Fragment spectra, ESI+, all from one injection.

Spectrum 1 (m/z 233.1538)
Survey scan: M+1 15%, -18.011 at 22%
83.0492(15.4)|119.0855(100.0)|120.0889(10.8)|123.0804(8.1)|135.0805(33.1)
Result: The ion is C15H21O2+. Elutes at 448 s. CE 35.
Assigned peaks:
  83.0492 C5H7O+ loss of C10H14O
  119.0855 C9H11+ loss of C6H10O2
  123.0804 C8H11O+ loss of C7H10O
  135.0805 C9H11O+ loss of C6H10O

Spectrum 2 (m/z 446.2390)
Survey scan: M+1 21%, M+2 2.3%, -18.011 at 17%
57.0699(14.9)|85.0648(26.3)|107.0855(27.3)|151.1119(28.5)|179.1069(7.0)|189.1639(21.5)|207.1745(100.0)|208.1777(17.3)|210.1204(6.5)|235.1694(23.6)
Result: Ion C21H36NO9+, likely [M+NH4]+ of C21H32O9; structure open. Elutes at 457 s. CE 35.
Assigned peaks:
  57.0699 C4H9+
  85.0648 C5H9O+
  107.0855 C8H11+
  151.1119 C10H15O+
  179.1069 C11H15O2+
  189.1639 C14H21+
  207.1745 C14H23O+
  235.1694 C15H23O2+

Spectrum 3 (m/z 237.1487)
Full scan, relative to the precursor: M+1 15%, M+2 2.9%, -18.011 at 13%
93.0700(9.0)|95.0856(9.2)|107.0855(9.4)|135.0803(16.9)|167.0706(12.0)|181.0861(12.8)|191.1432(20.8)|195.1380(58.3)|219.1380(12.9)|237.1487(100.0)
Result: The ion is C14H21O3+. Elutes at 450 s. CE 35.
Assigned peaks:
  93.0700 C7H9+ loss of C7H12O3
  95.0856 C7H11+ loss of C7H10O3
  107.0855 C8H11+ loss of C6H10O3
  135.0803 C9H11O+ loss of C5H10O2
  167.0706 C9H11O3+ loss of C5H10
  181.0861 C10H13O3+ loss of C4H8
  191.1432 C13H19O+ loss of CH2O2
  195.1380 C12H19O2+ loss of C2H2O
  219.1380 C14H19O2+ loss of H2O
  237.1487 C14H21O3+ (precursor)

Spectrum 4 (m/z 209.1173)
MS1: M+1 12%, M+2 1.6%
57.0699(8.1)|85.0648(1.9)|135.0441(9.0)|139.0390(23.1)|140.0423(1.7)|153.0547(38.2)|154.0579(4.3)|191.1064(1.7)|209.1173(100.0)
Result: The ion is C12H17O3+. Elutes at 454 s. CE 35.
Assigned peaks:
  57.0699 C4H9+ loss of C8H8O3
  85.0648 C5H9O+ loss of C7H8O2
  135.0441 C8H7O2+ loss of C4H10O
  139.0390 C7H7O3+ loss of C5H10
  153.0547 C8H9O3+ loss of C4H8
  191.1064 C12H15O2+ loss of H2O
  209.1173 C12H17O3+ (precursor)

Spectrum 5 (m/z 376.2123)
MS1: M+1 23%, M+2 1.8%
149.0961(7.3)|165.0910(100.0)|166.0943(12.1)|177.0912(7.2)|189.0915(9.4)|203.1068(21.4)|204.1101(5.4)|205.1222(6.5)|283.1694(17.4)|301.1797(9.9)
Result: The ion is C21H30NO5+. Elutes at 449 s. CE 35.
Assigned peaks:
  149.0961 C10H13O+
  165.0910 C10H13O2+
  177.0912 C11H13O2+ loss of C10H17NO3
  189.0915 C12H13O2+ loss of C9H17NO3
  203.1068 C13H15O2+ loss of C8H15NO3
  205.1222 C13H17O2+ loss of C8H13NO3
  283.1694 C19H23O2+ loss of C2H7NO3
  301.1797 C19H25O3+ loss of C2H5NO2

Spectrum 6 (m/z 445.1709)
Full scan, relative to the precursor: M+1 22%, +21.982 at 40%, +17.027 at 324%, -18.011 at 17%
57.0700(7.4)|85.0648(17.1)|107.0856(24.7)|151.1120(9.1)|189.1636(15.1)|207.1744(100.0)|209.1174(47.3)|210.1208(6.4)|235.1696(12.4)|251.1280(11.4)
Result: Best ion formula, uncertain: C20H29O11+. Elutes at 456 s. CE 35.
Assigned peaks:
  57.0700 C4H9+
  85.0648 C5H9O+
  107.0856 C8H11+
  151.1120 C10H15O+
  189.1636 C14H21+
  207.1744 C14H23O+
  209.1174 C12H17O3+
  235.1696 C15H23O2+
  251.1280 C14H19O4+ loss of C6H10O7

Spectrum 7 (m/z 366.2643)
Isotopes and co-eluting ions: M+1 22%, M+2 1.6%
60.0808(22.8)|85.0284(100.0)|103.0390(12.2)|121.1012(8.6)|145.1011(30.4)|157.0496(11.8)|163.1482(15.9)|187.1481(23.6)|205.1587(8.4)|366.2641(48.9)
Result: Level 3: CAR 14:3 | C21H35NO4 | [M+H]+. Double-bond position and branching are not determined. Elutes at 460 s. CE 35.
Assigned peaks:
  60.0808 C3H10N+
  85.0284 C4H5O2+
  103.0390 C4H7O3+
  121.1012 C9H13+
  145.1011 C11H13+
  157.0496 C7H9O4+
  163.1482 C12H19+
  187.1481 C14H19+ loss of C7H17NO4
  205.1587 C14H21O+ loss of C7H15NO3
  366.2641 C21H36NO4+ (precursor)

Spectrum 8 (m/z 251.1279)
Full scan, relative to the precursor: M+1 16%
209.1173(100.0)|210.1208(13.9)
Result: The ion is C14H19O4+. Elutes at 455 s. CE 35.
Assigned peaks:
  209.1173 C12H17O3+ loss of C2H2O
Chance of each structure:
  CCCCCc1oc(CCC(=O)O)c(C(=O)O)c1C as [M+H-H2O]+ (0.12)
  (7-methoxy-2,2-dimethyl-3,4-dihydrochromen-6-yl) acetate, COc1cc2c(cc1OC(C)=O)CCC(C)(C)O2 as [M+H]+ (0.10)
  none of these (0.78)

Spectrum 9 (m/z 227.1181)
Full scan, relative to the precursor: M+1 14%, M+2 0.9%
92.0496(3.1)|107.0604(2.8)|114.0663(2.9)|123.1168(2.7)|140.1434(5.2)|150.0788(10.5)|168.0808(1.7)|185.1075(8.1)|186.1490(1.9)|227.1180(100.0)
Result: The ion is C14H15N2O+. Elutes at 453 s. CE 35.
Assigned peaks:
  92.0496 C6H6N+ loss of C8H9NO
  107.0604 C6H7N2+ loss of C8H8O
  150.0788 C8H10N2O+•
  168.0808 C12H10N+ loss of C2H5NO
  185.1075 C12H13N2+ loss of C2H2O
  227.1180 C14H15N2O+ (precursor)

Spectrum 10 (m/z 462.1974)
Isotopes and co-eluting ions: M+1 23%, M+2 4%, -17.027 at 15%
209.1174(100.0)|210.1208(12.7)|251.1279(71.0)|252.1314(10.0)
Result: Ion C20H32NO11+, likely [M+NH4]+ of C20H28O11; structure open. Elutes at 453 s. CE 35.
Assigned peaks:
  209.1174 C12H17O3+
  251.1279 C14H19O4+

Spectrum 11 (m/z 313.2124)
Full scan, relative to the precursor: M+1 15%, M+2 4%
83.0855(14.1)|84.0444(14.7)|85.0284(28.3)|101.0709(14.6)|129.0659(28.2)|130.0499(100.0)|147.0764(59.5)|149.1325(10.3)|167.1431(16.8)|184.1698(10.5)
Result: The ion is C16H29N2O4+. Class: Carboxylic acids and derivatives. Elutes at 462 s. CE 35.
Assigned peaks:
  83.0855 C6H11+
  84.0444 C4H6NO+
  85.0284 C4H5O2+
  101.0709 C4H9N2O+
  129.0659 C5H9N2O2+ loss of C11H20O2
  130.0499 C5H8NO3+ loss of C11H21NO
  147.0764 C5H11N2O3+ loss of C11H18O
  149.1325 C11H17+ loss of C5H12N2O4
  167.1431 C11H19O+ loss of C5H10N2O3
  184.1698 C11H22NO+ loss of C5H7NO3

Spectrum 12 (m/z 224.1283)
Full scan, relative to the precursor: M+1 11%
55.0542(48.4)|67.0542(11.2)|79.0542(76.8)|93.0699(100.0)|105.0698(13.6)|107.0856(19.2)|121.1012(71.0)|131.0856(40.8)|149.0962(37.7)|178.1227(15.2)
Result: The ion is C12H18NO3+. Elutes at 451 s. CE 35.
Assigned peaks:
  55.0542 C4H7+ loss of C8H11NO3
  67.0542 C5H7+ loss of C7H11NO3
  79.0542 C6H7+ loss of C6H11NO3
  93.0699 C7H9+ loss of C5H9NO3
  105.0698 C8H9+ loss of C4H9NO3
  107.0856 C8H11+ loss of C4H7NO3
  121.1012 C9H13+ loss of C3H5NO3
  131.0856 C10H11+ loss of C2H7NO3
  149.0962 C10H13O+ loss of C2H5NO2
  178.1227 C11H16NO+ loss of CH2O2

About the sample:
Acquired on: Thermo Orbitrap Exploris 480
Run details: run type: pooled QC; chromatography: Reversed phase; ACQUITY UPLC HSS C18 (100 x 2.1mm,1.8um); material: Urine; sample source: Solvent Mixture
Title: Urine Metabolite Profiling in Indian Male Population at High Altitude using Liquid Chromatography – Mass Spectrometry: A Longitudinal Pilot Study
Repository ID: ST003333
